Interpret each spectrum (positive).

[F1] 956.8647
≤ 10 %	123.120 133.100 265.263 340.281 603.524 603.549 629.574 [C38H77O6+] 630.577 657.474 940.838 [C60H110NO6+ (loss of CH4)] 941.827
10–50 %	263.239 602.511 [C38H68NO4+] 602.537 [C35H72NO6+] 629.545 658.587 660.600 661.579 [C42H77O5+]
> 50 %	601.519 [C39H69O4+] 657.582 [C43H77O4+] 659.599 [C43H79O4+] 956.856 [C61H114NO6+ precursor]
Call: The ion is C61H114NO6+. Likely class: Glycerolipids. RT = 9.5 min CE 20.

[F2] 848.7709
≤ 10 %	109.102 121.098 123.117 239.234 263.238 553.510 579.525
10–50 %	549.488 [C35H65O4+] 550.495 551.503 [C35H67O4+] 552.507 576.508 577.515 [C37H69O4+] 578.524 848.774 [C53H102NO6+ precursor]
> 50 %	575.505 [C37H67O4+]
Call: triacylglycerol; TG 50:2; C53H98O6; [M+NH4]+. RT = 8.5 min CE 20.

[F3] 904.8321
≤ 10 %	109.101 [C8H13+] 111.115 239.235 265.247 575.502 [C37H67O4+] 579.520 597.715 603.503 604.544 607.523 607.556 632.596 [C41H78NO3+] 633.580 [C41H77O4+] 887.791
10–50 %	578.521 603.541 606.555 632.561 [C40H74NO4+] 904.828 [C57H110NO6+ precursor]
> 50 %	577.516 [C37H69O4+] 605.549 [C39H73O4+] 631.567 [C41H75O4+]
Call: The ion is C57H110NO6+. Likely class: Glycerolipids. RT = 9.3 min CE 20.

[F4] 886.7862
≤ 10 %	123.108 135.117 251.234 339.290 [C21H39O3+] 575.505 [C37H67O4+] 590.435 591.536 [C38H71O4+] 599.505 [C39H67O4+] 603.532 [C39H71O4+] 604.542 613.503 613.527 869.745 869.774 870.743
10–50 %	588.505 590.524 [C38H70O4+•] 602.522 886.795 [C56H104NO6+ precursor]
> 50 %	587.503 [C38H67O4+] 589.517 [C38H69O4+] 601.521 [C39H69O4+]
Call: Lipid: TG 53:4 (C56H100O6, [M+NH4]+). RT = 8.4 min CE 20.

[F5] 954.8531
≤ 10 %	121.101 121.108 261.220 [C18H29O+] 301.267 339.277 601.503 627.519 656.549 937.837
10–50 %	600.507 600.530 655.551 [C42H73NO4+•] 655.570 [C43H75O4+] 656.576 [C43H76O4+•] 658.587 [C43H78O4+•] 660.607 [C43H80O4+•] 937.793 938.835 [C61H110O6+•]
> 50 %	599.505 [C39H67O4+] 657.579 [C43H77O4+] 659.599 [C43H79O4+] 954.844 [C61H112NO6+ precursor]
Call: Level 3: TG 58:5 | C61H108O6 | [M+NH4]+. RT = 9.2 min CE 20.

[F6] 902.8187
≤ 10 %	121.103 265.252 [C18H33O+] 339.286 575.504 577.518 629.552 [C41H73O4+] 630.548
10–50 %	604.537 605.544 902.818 [C57H108NO6+ precursor]
> 50 %	603.535 [C39H71O4+]
Call: triacylglycerol; TG 54:3; C57H104O6; [M+NH4]+. RT = 8.9 min CE 20.

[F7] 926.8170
≤ 10 %	109.106 121.101 163.143 261.224 265.249 367.325 628.494 [C39H66NO5+]
10–50 %	600.504 601.516 [C39H69O4+] 602.527 [C39H70O4+•] 627.533 [C41H71O4+] 628.539 630.536 630.563 [C37H76NO6+] 631.546 631.570 [C41H75O4+] 632.572 [C41H76O4+•] 909.789 [C59H105O6+ (loss of NH3)] 910.796 [C59H106O6+•]
> 50 %	599.501 [C39H67O4+] 629.551 [C41H73O4+] 926.814 [C59H108NO6+ precursor]
Call: The ion is C59H108NO6+. Likely class: Glycerolipids. RT = 8.7 min CE 20.

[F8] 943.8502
≤ 10 %	135.109 165.170 329.259 [C21H33N2O+] 338.260 572.477 602.515 [C38H68NO4+] 603.539 [C39H71O4+] 644.579 [C38H78NO6+] 645.571 646.605 799.330 924.816
10–50 %	320.946 599.500 600.538 [C39H70NO3+] 643.501 644.546 [C40H72N2O4+•] 656.565 [C42H74NO4+] 744.883 943.848 [C59H111N2O6+ precursor]
> 50 %	577.443 [C35H61O6+] 886.816 [C56H106N2O5+•]
Call: The ion is C59H111N2O6+. This ion alone may not settle the call. RT = 9.0 min CE 20.

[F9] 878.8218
≤ 10 %	121.092 135.112 247.240 265.248 266.261 267.267 551.456 577.466 578.570 581.530 606.522 608.565
10–50 %	551.503 [C35H67O4+] 577.547 578.505 578.526 580.533 [C36H70NO4+] 580.554 606.567
> 50 %	577.510 [C36H67NO4+•] 579.533 [C37H71O4+] 605.553 [C39H73O4+]
Call: The ion is C55H108NO6+. Likely class: Glycerolipids. RT = 9.3 min CE 20.

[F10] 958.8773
≤ 10 %	135.119 137.132 [C10H17+] 151.148 [C11H19+] 263.238 [C18H31O+] 576.508 603.507 663.628 676.572 685.617 [C45H81O4+] 686.618
10–50 %	573.473 [C36H63NO4+•] 575.468 [C36H63O5+] 575.506 [C37H67O4+] 602.525 603.537 [C39H71O4+] 659.596 [C43H79O4+] 660.587 660.610 [C39H82NO6+] 662.622 958.866
> 50 %	601.521 [C39H69O4+] 661.609 [C43H81O4+]
Call: The ion is C61H116NO6+. Likely class: Glycerolipids. RT = 10.0 min CE 20.

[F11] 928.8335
≤ 10 %	109.103 137.133 [C10H17+] 263.235 [C18H31O+] 265.235 293.274 339.294 573.491 [C37H65O4+] 573.538 603.542 604.534 [C38H70NO4+] 633.575 657.571 912.805
10–50 %	602.519 603.517 630.551 632.567 911.803 [C59H107O6+ (loss of NH3)]
> 50 %	601.517 [C39H69O4+] 629.551 [C41H73O4+] 631.563 [C41H75O4+] 928.832 [C59H110NO6+ precursor]
Call: Lipid: TG 56:4 (C59H106O6, [M+NH4]+). RT = 9.0 min CE 20.

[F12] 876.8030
≤ 10 %	109.101 121.100 135.115 239.234 247.242 265.251 [C18H33O+] 579.525 605.542
10–50 %	578.523 604.538 876.799 [C55H106NO6+ precursor]
> 50 %	577.519 [C37H69O4+] 603.535 [C39H71O4+]
Call: triacylglycerol; TG 52:2; C55H102O6; [M+NH4]+. Only the total of carbons and double bonds is known. RT = 8.9 min CE 20.

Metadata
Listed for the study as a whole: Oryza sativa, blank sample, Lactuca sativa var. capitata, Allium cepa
Acquired on: Waters Xevo G2 Q-Tof
Sample metadata: organism: Persea americana; tissue: seed
Study: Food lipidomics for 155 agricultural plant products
